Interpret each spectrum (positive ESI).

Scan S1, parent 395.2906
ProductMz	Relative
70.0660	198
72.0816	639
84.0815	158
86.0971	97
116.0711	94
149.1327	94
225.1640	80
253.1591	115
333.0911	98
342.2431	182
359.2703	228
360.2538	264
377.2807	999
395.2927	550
Ion C22H39N2O4+, likely [M+H]+ of C22H38N2O4; structure open. Elutes at 575 s.
Assigned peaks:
- 70.0660: C4H8N+
- 72.0816: C4H10N+
- 84.0815: C5H10N+
- 86.0971: C5H12N+
- 116.0711: C5H10NO2+
- 149.1327: C11H17+
- 342.2431: C22H32NO2+ (loss of 2 H2O + NH3)
- 359.2703: C22H35N2O2+ (loss of 2 H2O)
- 360.2538: C22H34NO3+ (loss of H2O + NH3)
- 377.2807: C22H37N2O3+ (loss of H2O)
- 395.2927: precursor

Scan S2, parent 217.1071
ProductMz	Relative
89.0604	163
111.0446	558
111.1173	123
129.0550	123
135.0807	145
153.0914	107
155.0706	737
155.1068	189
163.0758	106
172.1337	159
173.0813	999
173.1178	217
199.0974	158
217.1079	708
Composition C10H17O5+; not identified further. Elutes at 576 s.
Assigned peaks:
- 89.0604: C4H9O2+ (loss of C6H8O3)
- 111.0446: C6H7O2+ (loss of C4H10O3)
- 111.1173: C8H15+ (loss of C2H2O5)
- 129.0550: C6H9O3+ (loss of C4H8O2)
- 135.0807: C9H11O+ (loss of CH6O4)
- 153.0914: C9H13O2+ (loss of CH2O2 + H2O)
- 155.0706: C8H11O3+ (loss of C2H6O2)
- 155.1068: C9H15O2+ (loss of CH2O3)
- 163.0758: C10H11O2+ (loss of 3 H2O)
- 173.0813: C8H13O4+ (loss of C2H4O)
- 173.1178: C9H17O3+ (loss of CO2)
- 199.0974: C10H15O4+ (loss of H2O)
- 217.1079: precursor
Candidates, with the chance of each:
- Lactone G (AA-DEG), O=C1CCCCC(=O)OCCOCCO1 as [M+H]+ 0.30
- bis(2-hydroxyethyl) hexanedioate, O=C(CCCCC(=O)OCCO)OCCO as [M+H-H2O]+ 0.10
- 6-[2-(2-hydroxyethoxy)ethoxy]-6-oxohexanoic acid, O=C(O)CCCCC(=O)OCCOCCO as [M+H-H2O]+ 0.09
- something else 0.51

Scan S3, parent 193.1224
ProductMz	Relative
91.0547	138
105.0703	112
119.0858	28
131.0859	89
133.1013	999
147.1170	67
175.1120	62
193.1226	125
Composition C12H17O2+; not identified further. Elutes at 577 s.
Assigned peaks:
- 91.0547: C7H7+ (loss of C5H10O2)
- 105.0703: C8H9+ (loss of C4H8O2)
- 131.0859: C10H11+ (loss of C2H6O2)
- 133.1013: C10H13+ (loss of C2H4O2)
- 147.1170: C11H15+ (loss of CH2O2)
- 175.1120: C12H15O+ (loss of H2O)
- 193.1226: precursor

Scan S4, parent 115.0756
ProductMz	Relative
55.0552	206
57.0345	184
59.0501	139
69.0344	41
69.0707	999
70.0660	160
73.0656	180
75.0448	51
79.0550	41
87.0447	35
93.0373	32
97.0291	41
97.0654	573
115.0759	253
Formula C6H10O2 ([M+H]+), rings plus double bonds: 2. No structure assigned. Elutes at 578 s.
Assigned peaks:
- 55.0552: C4H7+ (loss of C2H4O2)
- 57.0345: C3H5O+ (loss of C3H6O)
- 59.0501: C3H7O+ (loss of C3H4O)
- 69.0344: C4H5O+ (loss of C2H6O)
- 69.0707: C5H9+ (loss of CH2O2)
- 73.0656: C4H9O+ (loss of C2H2O)
- 75.0448: C3H7O2+ (loss of C3H4)
- 79.0550: C6H7+ (loss of 2 H2O)
- 97.0654: C6H9O+ (loss of H2O)
- 115.0759: precursor

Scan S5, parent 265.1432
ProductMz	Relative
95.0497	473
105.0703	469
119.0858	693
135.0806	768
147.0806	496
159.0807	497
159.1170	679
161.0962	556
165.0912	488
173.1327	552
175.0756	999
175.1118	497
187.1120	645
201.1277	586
Composition C15H21O4+; not identified further. Elutes at 578 s.
Assigned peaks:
- 95.0497: C6H7O+ (loss of C9H14O3)
- 105.0703: C8H9+ (loss of C7H12O4)
- 119.0858: C9H11+ (loss of C6H10O4)
- 135.0806: C9H11O+ (loss of C6H10O3)
- 147.0806: C10H11O+ (loss of C5H10O3)
- 159.0807: C11H11O+ (loss of C4H10O3)
- 159.1170: C12H15+ (loss of C3H6O4)
- 161.0962: C11H13O+ (loss of C4H8O3)
- 165.0912: C10H13O2+ (loss of C5H8O2)
- 173.1327: C13H17+ (loss of C2H4O4)
- 175.0756: C11H11O2+ (loss of C4H10O2)
- 175.1118: C12H15O+ (loss of C3H6O3)
- 187.1120: C13H15O+ (loss of C2H6O3)
- 201.1277: C14H17O+ (loss of CH2O2 + H2O)

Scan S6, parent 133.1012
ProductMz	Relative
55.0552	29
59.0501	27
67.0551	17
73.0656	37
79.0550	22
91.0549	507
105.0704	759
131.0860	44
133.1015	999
Composition C10H13+; not identified further. Elutes at 578 s.
Assigned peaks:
- 91.0549: C7H7+ (loss of C3H6)
- 105.0704: C8H9+ (loss of C2H4)
- 133.1015: precursor

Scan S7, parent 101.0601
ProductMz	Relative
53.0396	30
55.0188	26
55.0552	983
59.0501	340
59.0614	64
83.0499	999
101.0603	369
Ion C5H9O2+, likely [M+H]+ of C5H8O2; structure open. Likely class: Lactones. Elutes at 583 s.
Assigned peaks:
- 55.0552: C4H7+ (loss of CH2O2)
- 59.0501: C3H7O+ (loss of C2H2O)
- 83.0499: C5H7O+ (loss of H2O)
- 101.0603: precursor
Candidates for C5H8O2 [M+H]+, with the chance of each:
- 5-valerolactone, O=C1CCCCO1 0.24
- pent-2-enoic acid, CCC=CC(=O)O 0.09
- 4-ethyloxetan-2-one, CCC1CC(=O)O1 0.05
- something else 0.62

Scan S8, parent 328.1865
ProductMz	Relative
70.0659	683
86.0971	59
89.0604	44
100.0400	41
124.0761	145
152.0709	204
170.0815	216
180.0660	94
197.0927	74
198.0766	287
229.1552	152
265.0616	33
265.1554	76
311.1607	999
Composition C15H26N3O5+; not identified further. Elutes at 586 s.
Assigned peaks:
- 70.0659: C4H8N+
- 86.0971: C5H12N+
- 89.0604: C4H9O2+
- 100.0400: C4H6NO2+
- 124.0761: C7H10NO+
- 152.0709: C8H10NO2+ (loss of C7H16N2O3)
- 170.0815: C8H12NO3+ (loss of C7H14N2O2)
- 180.0660: C9H10NO3+ (loss of C6H16N2O2)
- 197.0927: C9H13N2O3+ (loss of C6H13NO2)
- 198.0766: C9H12NO4+ (loss of C6H14N2O)
- 229.1552: C11H21N2O3+ (loss of C4H5NO2)
- 265.1554: C14H21N2O3+ (loss of CH5NO2)
- 311.1607: C15H23N2O5+ (loss of NH3)

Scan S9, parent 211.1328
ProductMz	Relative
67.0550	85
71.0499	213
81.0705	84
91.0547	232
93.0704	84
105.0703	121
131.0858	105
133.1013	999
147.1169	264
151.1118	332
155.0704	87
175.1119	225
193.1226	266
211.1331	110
Level 2: Jasmonic acid | C12H18O3 | [M+H]+ | CCC=CCC1C(=O)CCC1CC(=O)O. Elutes at 586 s.
Assigned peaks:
- 67.0550: C5H7+ (loss of C7H12O3)
- 71.0499: C4H7O+ (loss of C8H12O2)
- 81.0705: C6H9+ (loss of C6H10O3)
- 91.0547: C7H7+ (loss of C5H12O3)
- 93.0704: C7H9+ (loss of C5H10O3)
- 105.0703: C8H9+ (loss of C4H10O3)
- 131.0858: C10H11+ (loss of C2H8O3)
- 133.1013: C10H13+ (loss of C2H6O3)
- 147.1169: C11H15+ (loss of CH2O2 + H2O)
- 151.1118: C10H15O+ from *C1CCC(=O)C1CC=CCC
- 155.0704: C8H11O3+ from *CC1C(=O)CCC1CC(=O)O
- 175.1119: C12H15O+ (loss of 2 H2O)
- 193.1226: C12H17O2+ (loss of H2O)
- 211.1331: precursor

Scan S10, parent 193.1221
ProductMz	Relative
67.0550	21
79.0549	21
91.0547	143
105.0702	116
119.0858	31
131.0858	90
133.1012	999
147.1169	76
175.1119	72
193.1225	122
Composition C12H17O2+; not identified further. Elutes at 593 s.
Assigned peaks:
- 91.0547: C7H7+ (loss of C5H10O2)
- 105.0702: C8H9+ (loss of C4H8O2)
- 131.0858: C10H11+ (loss of C2H6O2)
- 133.1012: C10H13+ (loss of C2H4O2)
- 147.1169: C11H15+ (loss of CH2O2)
- 175.1119: C12H15O+ (loss of H2O)
- 193.1225: precursor

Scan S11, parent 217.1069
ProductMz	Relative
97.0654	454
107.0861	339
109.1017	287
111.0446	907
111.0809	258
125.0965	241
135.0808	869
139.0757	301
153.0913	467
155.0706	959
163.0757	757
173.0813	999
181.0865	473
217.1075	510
Composition C10H17O5+; not identified further. Elutes at 593 s.
Assigned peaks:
- 97.0654: C6H9O+ (loss of C4H8O4)
- 107.0861: C8H11+ (loss of C2H6O5)
- 109.1017: C8H13+ (loss of C2H4O5)
- 111.0446: C6H7O2+ (loss of C4H10O3)
- 111.0809: C7H11O+ (loss of C3H6O4)
- 125.0965: C8H13O+ (loss of C2H4O4)
- 135.0808: C9H11O+ (loss of CH6O4)
- 139.0757: C8H11O2+ (loss of C2H6O3)
- 153.0913: C9H13O2+ (loss of CH2O2 + H2O)
- 155.0706: C8H11O3+ (loss of C2H6O2)
- 163.0757: C10H11O2+ (loss of 3 H2O)
- 173.0813: C8H13O4+ (loss of C2H4O)
- 181.0865: C10H13O3+ (loss of 2 H2O)
- 217.1075: precursor

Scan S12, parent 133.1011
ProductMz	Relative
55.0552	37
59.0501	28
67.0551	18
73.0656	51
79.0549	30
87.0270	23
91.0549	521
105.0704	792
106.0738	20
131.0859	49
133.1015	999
Composition C10H13+; not identified further. Elutes at 594 s.
Assigned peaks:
- 55.0552: C4H7+ (loss of C6H6)
- 91.0549: C7H7+ (loss of C3H6)
- 105.0704: C8H9+ (loss of C2H4)
- 133.1015: precursor

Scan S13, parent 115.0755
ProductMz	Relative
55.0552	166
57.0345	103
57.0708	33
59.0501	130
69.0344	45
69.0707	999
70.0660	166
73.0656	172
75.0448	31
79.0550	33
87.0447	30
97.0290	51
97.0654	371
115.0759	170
C6H11O2+ fits the precursor and fragments; [M+H]+ of C6H10O2. Structure not assigned. Elutes at 594 s.
Assigned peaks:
- 55.0552: C4H7+ (loss of C2H4O2)
- 57.0345: C3H5O+ (loss of C3H6O)
- 59.0501: C3H7O+ (loss of C3H4O)
- 69.0344: C4H5O+ (loss of C2H6O)
- 69.0707: C5H9+ (loss of CH2O2)
- 73.0656: C4H9O+ (loss of C2H2O)
- 97.0654: C6H9O+ (loss of H2O)
- 115.0759: precursor

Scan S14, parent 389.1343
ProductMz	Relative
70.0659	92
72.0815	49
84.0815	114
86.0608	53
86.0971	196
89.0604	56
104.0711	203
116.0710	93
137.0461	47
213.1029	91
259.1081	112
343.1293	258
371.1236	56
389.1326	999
Not annotated. Elutes at 596 s.

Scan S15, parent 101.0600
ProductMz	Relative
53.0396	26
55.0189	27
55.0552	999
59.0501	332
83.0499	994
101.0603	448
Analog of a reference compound (Cc1cc(O)c(C)o1); mass difference -12.0000, -C. Likely C5H8O2, observed as [M+H]+. Treat the relationship as a lead only. Elutes at 599 s.
Assigned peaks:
- 53.0396: C4H5+ (loss of CH4O2)
- 55.0189: C3H3O+ (loss of C2H6O)
- 55.0552: C4H7+ (loss of CH2O2)
- 59.0501: C3H7O+ (loss of C2H2O)
- 83.0499: C5H7O+ (loss of H2O)
- 101.0603: precursor

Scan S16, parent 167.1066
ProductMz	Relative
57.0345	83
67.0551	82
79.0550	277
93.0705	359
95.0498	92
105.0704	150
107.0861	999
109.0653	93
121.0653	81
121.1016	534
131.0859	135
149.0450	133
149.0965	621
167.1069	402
Composition C10H15O2+; not identified further. Elutes at 602 s.
Assigned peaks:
- 57.0345: C3H5O+ (loss of C7H10O)
- 67.0551: C5H7+ (loss of C5H8O2)
- 79.0550: C6H7+ (loss of C4H8O2)
- 93.0705: C7H9+ (loss of C3H6O2)
- 95.0498: C6H7O+ (loss of C4H8O)
- 105.0704: C8H9+ (loss of C2H6O2)
- 107.0861: C8H11+ (loss of C2H4O2)
- 109.0653: C7H9O+ (loss of C3H6O)
- 121.0653: C8H9O+ (loss of C2H6O)
- 121.1016: C9H13+ (loss of CH2O2)
- 131.0859: C10H11+ (loss of 2 H2O)
- 149.0965: C10H13O+ (loss of H2O)
- 167.1069: precursor

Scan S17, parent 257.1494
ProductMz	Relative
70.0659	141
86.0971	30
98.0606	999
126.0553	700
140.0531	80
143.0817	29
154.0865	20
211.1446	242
Ion C12H21N2O4+, likely [M+H]+ of C12H20N2O4; structure open. Elutes at 603 s.
Assigned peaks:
- 70.0659: C4H8N+ (loss of C8H13NO4)
- 98.0606: C5H8NO+ (loss of C7H13NO3)
- 126.0553: C6H8NO2+ (loss of C6H13NO2)
- 211.1446: C11H19N2O2+ (loss of CH2O2)
Candidates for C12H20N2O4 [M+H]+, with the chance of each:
- CCC(C)C(NC(=O)CN1CCCC1=O)C(=O)O 0.16
- CCC(C)C(NC(=O)C1CCCN1C=O)C(=O)O (in silico) 0.12
- something else 0.72

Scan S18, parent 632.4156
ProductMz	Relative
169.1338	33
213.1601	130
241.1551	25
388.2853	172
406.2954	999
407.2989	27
No annotation. Elutes at 608 s.

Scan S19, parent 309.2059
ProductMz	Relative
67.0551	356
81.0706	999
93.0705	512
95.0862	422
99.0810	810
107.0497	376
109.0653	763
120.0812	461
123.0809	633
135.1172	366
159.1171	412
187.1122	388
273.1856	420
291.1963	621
Level 4: C18H29O4+. Elutes at 613 s.
Assigned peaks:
- 67.0551: C5H7+
- 81.0706: C6H9+
- 93.0705: C7H9+
- 95.0862: C7H11+
- 99.0810: C6H11O+
- 107.0497: C7H7O+
- 109.0653: C7H9O+
- 123.0809: C8H11O+ (loss of C10H18O3)
- 135.1172: C10H15+ (loss of C8H14O4)
- 159.1171: C12H15+ (loss of C6H14O4)
- 273.1856: C18H25O2+ (loss of 2 H2O)
- 291.1963: C18H27O3+ (loss of H2O)

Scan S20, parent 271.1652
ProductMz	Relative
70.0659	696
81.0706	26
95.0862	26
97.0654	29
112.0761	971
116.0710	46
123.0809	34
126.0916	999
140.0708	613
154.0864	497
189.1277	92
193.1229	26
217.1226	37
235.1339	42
Ion C13H23N2O4+, likely [M+H]+ of C13H22N2O4; structure open. Elutes at 613 s.
Assigned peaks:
- 70.0659: C4H8N+
- 112.0761: C6H10NO+ (loss of C7H13NO3)
- 116.0710: C5H10NO2+ (loss of C8H13NO2)
- 126.0916: C7H12NO+ (loss of C6H11NO3)
- 140.0708: C7H10NO2+ (loss of C6H13NO2)
- 154.0864: C8H12NO2+ (loss of C5H11NO2)

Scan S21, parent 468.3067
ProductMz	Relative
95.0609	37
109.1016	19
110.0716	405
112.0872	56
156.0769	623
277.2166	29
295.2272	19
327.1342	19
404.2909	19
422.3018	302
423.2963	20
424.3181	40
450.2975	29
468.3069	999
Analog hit: *NC(Cc1cnc[nH]1)C(=O)O with * = one 13:1 alkyl chain | [M+H]+ | delta +132.0423 | +C5H8O4. That gives C24H41N3O6 ([M+H]+). The formula is firmer than the structure. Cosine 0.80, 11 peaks. Elutes at 613 s.
Assigned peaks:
- 95.0609: C5H7N2+
- 110.0716: C5H8N3+
- 112.0872: C5H10N3+
- 156.0769: C6H10N3O2+
- 422.3018: C23H40N3O4+ (loss of CH2O2)
- 424.3181: C23H42N3O4+ (loss of CO2)
- 468.3069: precursor

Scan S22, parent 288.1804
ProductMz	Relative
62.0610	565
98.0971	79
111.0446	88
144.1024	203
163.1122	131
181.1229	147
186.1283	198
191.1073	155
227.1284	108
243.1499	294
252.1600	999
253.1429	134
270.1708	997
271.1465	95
Ion C14H26NO5+, likely [M+H]+ of C14H25NO5; structure open. Elutes at 615 s.
Assigned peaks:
- 62.0610: C2H8NO+
- 98.0971: C6H12N+ (loss of C8H14O5)
- 111.0446: C6H7O2+ (loss of C8H19NO3)
- 144.1024: C7H14NO2+ (loss of C7H12O3)
- 163.1122: C11H15O+ (loss of C3H11NO4)
- 181.1229: C11H17O2+ (loss of C3H9NO3)
- 186.1283: C13H16N+ (loss of CH10O5)
- 191.1073: C12H15O2+ (loss of C2H11NO3)
- 227.1284: C12H19O4+ (loss of C2H7NO)
- 252.1600: C14H22NO3+ (loss of 2 H2O)
- 253.1429: C14H21O4+ (loss of H2O + NH3)
- 270.1708: C14H24NO4+ (loss of H2O)
Candidates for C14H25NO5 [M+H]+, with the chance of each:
- O=C(O)CCCCCCCC(=O)CCC(=O)NCCO 0.16
- something else 0.84

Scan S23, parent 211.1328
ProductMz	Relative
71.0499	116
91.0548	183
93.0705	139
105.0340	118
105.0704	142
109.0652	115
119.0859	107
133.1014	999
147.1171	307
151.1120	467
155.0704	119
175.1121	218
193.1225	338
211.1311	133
Putatively Jasmonic acid (C12H18O3, [M+H]+): C(=CCC)CC1C(=O)CCC1CC(=O)O. Elutes at 618 s.
Assigned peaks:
- 71.0499: C4H7O+ (loss of C8H12O2)
- 91.0548: C7H7+ (loss of C5H12O3)
- 93.0705: C7H9+ (loss of C5H10O3)
- 105.0704: C8H9+ (loss of C4H10O3)
- 109.0652: C7H9O+ (loss of C5H10O2)
- 119.0859: C9H11+ (loss of C3H8O3)
- 133.1014: C10H13+ (loss of C2H6O3)
- 147.1171: C11H15+ (loss of CH2O2 + H2O)
- 151.1120: C10H15O+ from *C1CCC(=O)C1CC=CCC
- 155.0704: C8H11O3+ from *CC1C(=O)CCC1CC(=O)O
- 175.1121: C12H15O+ (loss of 2 H2O)
- 193.1225: C12H17O2+ (loss of H2O)

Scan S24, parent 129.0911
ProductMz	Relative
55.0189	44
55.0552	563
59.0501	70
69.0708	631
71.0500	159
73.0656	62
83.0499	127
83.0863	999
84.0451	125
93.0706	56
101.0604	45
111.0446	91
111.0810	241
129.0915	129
Ion C7H13O2+, likely [M+H]+ of C7H12O2; structure open. Elutes at 619 s.
Assigned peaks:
- 55.0189: C3H3O+ (loss of C4H10O)
- 55.0552: C4H7+ (loss of C3H6O2)
- 59.0501: C3H7O+ (loss of C4H6O)
- 69.0708: C5H9+ (loss of C2H4O2)
- 71.0500: C4H7O+ (loss of C3H6O)
- 73.0656: C4H9O+ (loss of C3H4O)
- 83.0499: C5H7O+ (loss of C2H6O)
- 83.0863: C6H11+ (loss of CH2O2)
- 93.0706: C7H9+ (loss of 2 H2O)
- 101.0604: C5H9O2+ (loss of C2H4)
- 111.0810: C7H11O+ (loss of H2O)
- 129.0915: precursor

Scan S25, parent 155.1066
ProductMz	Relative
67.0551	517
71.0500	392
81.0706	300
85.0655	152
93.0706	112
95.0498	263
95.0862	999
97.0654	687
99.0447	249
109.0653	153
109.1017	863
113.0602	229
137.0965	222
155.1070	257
Composition C9H15O2+; not identified further. Elutes at 619 s.
Assigned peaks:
- 67.0551: C5H7+ (loss of C4H8O2)
- 71.0500: C4H7O+ (loss of C5H8O)
- 81.0706: C6H9+ (loss of C3H6O2)
- 85.0655: C5H9O+ (loss of C4H6O)
- 93.0706: C7H9+ (loss of C2H6O2)
- 95.0498: C6H7O+ (loss of C3H8O)
- 95.0862: C7H11+ (loss of C2H4O2)
- 97.0654: C6H9O+ (loss of C3H6O)
- 99.0447: C5H7O2+ (loss of C4H8)
- 109.0653: C7H9O+ (loss of C2H6O)
- 109.1017: C8H13+ (loss of CH2O2)
- 113.0602: C6H9O2+ (loss of C3H6)
- 137.0965: C9H13O+ (loss of H2O)
- 155.1070: precursor

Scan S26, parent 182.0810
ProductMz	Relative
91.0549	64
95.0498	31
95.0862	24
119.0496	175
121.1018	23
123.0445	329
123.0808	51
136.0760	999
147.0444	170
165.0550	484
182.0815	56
[M+H]+, C9H11NO3, NC(Cc1ccc(O)cc1)C(=O)O, Tyrosine [level 2]. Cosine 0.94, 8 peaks. Elutes at 620 s.
Assigned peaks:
- 91.0549: C7H7+ (loss of C2H5NO3)
- 95.0498: C6H7O+ (loss of C3H5NO2)
- 119.0496: C8H7O+ (loss of CH5NO2)
- 123.0445: C7H7O2+ (loss of C2H5NO)
- 136.0760: C8H10NO+ (loss of CH2O2)
- 147.0444: C9H7O2+ (loss of H2O + NH3)
- 165.0550: C9H9O3+ (loss of NH3)
- 182.0815: precursor

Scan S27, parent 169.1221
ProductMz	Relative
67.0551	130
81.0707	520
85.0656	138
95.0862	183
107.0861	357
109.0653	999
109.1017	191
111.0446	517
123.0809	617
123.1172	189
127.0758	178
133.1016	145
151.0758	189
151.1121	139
Composition C10H17O2+; not identified further. Elutes at 621 s.
Assigned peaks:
- 67.0551: C5H7+ (loss of C5H10O2)
- 81.0707: C6H9+ (loss of C4H8O2)
- 85.0656: C5H9O+ (loss of C5H8O)
- 95.0862: C7H11+ (loss of C3H6O2)
- 107.0861: C8H11+ (loss of C2H6O2)
- 109.0653: C7H9O+ (loss of C3H8O)
- 109.1017: C8H13+ (loss of C2H4O2)
- 111.0446: C6H7O2+ (loss of C4H10)
- 123.0809: C8H11O+ (loss of C2H6O)
- 123.1172: C9H15+ (loss of CH2O2)
- 127.0758: C7H11O2+ (loss of C3H6)
- 133.1016: C10H13+ (loss of 2 H2O)
- 151.1121: C10H15O+ (loss of H2O)

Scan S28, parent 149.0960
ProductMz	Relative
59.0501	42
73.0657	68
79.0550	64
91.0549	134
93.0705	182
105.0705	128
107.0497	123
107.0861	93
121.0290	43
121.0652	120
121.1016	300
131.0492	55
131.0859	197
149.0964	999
Composition C10H13O+; not identified further. Elutes at 625 s.
Assigned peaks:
- 59.0501: C3H7O+ (loss of C7H6)
- 73.0657: C4H9O+ (loss of C6H4)
- 79.0550: C6H7+ (loss of C4H6O)
- 91.0549: C7H7+ (loss of C3H6O)
- 93.0705: C7H9+ (loss of C3H4O)
- 105.0705: C8H9+ (loss of C2H4O)
- 107.0497: C7H7O+ (loss of C3H6)
- 107.0861: C8H11+ (loss of C2H2O)
- 121.0652: C8H9O+ (loss of C2H4)
- 121.1016: C9H13+ (loss of CO)
- 131.0859: C10H11+ (loss of H2O)
- 149.0964: precursor

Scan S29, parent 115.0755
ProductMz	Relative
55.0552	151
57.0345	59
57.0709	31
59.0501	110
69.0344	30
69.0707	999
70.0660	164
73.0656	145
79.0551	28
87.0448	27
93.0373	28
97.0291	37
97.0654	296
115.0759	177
The ion is best explained as C6H11O2+. Elutes at 627 s.
Assigned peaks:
- 55.0552: C4H7+ (loss of C2H4O2)
- 57.0345: C3H5O+ (loss of C3H6O)
- 59.0501: C3H7O+ (loss of C3H4O)
- 69.0707: C5H9+ (loss of CH2O2)
- 73.0656: C4H9O+ (loss of C2H2O)
- 97.0654: C6H9O+ (loss of H2O)
- 115.0759: precursor

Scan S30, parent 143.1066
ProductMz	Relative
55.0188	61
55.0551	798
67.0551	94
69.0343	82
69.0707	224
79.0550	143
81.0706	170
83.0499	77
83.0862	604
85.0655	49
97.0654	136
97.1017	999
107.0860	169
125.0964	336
Ion C8H15O2+, likely [M+H]+ of C8H14O2; structure open. Elutes at 628 s.
Assigned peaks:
- 55.0188: C3H3O+ (loss of C5H12O)
- 55.0551: C4H7+ (loss of C4H8O2)
- 67.0551: C5H7+ (loss of C3H8O2)
- 69.0343: C4H5O+ (loss of C4H10O)
- 69.0707: C5H9+ (loss of C3H6O2)
- 79.0550: C6H7+ (loss of C2H8O2)
- 81.0706: C6H9+ (loss of C2H6O2)
- 83.0499: C5H7O+ (loss of C3H8O)
- 83.0862: C6H11+ (loss of C2H4O2)
- 85.0655: C5H9O+ (loss of C3H6O)
- 97.0654: C6H9O+ (loss of C2H6O)
- 97.1017: C7H13+ (loss of CH2O2)
- 107.0860: C8H11+ (loss of 2 H2O)
- 125.0964: C8H13O+ (loss of H2O)

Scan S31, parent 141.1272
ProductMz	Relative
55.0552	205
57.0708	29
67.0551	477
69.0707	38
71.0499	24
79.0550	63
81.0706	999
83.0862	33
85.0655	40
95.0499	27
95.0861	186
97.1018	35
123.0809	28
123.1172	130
Composition C9H17O+; not identified further. May be an in-source fragment. Elutes at 631 s.
Assigned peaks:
- 55.0552: C4H7+ (loss of C5H10O)
- 67.0551: C5H7+ (loss of C4H10O)
- 79.0550: C6H7+ (loss of C3H10O)
- 81.0706: C6H9+ (loss of C3H8O)
- 95.0861: C7H11+ (loss of C2H6O)
- 123.1172: C9H15+ (loss of H2O)

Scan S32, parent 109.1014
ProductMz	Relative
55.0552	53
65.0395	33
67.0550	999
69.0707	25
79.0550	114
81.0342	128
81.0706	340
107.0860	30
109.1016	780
Composition C8H13+; not identified further. May be an in-source fragment. Elutes at 632 s.
Assigned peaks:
- 55.0552: C4H7+ (loss of C4H6)
- 67.0550: C5H7+ (loss of C3H6)
- 79.0550: C6H7+ (loss of C2H6)
- 81.0706: C6H9+ (loss of C2H4)
- 109.1016: precursor

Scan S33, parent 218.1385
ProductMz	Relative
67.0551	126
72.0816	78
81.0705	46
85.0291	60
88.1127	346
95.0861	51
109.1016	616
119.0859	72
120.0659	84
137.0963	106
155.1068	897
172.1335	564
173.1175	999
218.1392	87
Composition C10H20NO4+; not identified further. Elutes at 632 s.
Assigned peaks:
- 67.0551: C5H7+ (loss of C5H13NO4)
- 81.0705: C6H9+ (loss of C4H11NO4)
- 85.0291: C4H5O2+ (loss of C6H15NO2)
- 95.0861: C7H11+ (loss of C3H9NO4)
- 109.1016: C8H13+ (loss of C2H7NO4)
- 119.0859: C9H11+ (loss of CH9NO4)
- 137.0963: C9H13O+ (loss of CH7NO3)
- 155.1068: C9H15O2+ (loss of CH5NO2)
- 172.1335: C9H18NO2+ (loss of CH2O2)
- 173.1175: C9H17O3+ (loss of CH3NO)
- 218.1392: precursor

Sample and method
Sample origin: Mus musculus
MS platform: Q-Exactive
Study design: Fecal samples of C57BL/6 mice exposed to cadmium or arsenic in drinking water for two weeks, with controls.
Sample metadata: medium: drinking water; time: 2 weeks exposure; material: feces; strain: C57BL/6; method: nanoLC Q-Exactive positive DDA
Project: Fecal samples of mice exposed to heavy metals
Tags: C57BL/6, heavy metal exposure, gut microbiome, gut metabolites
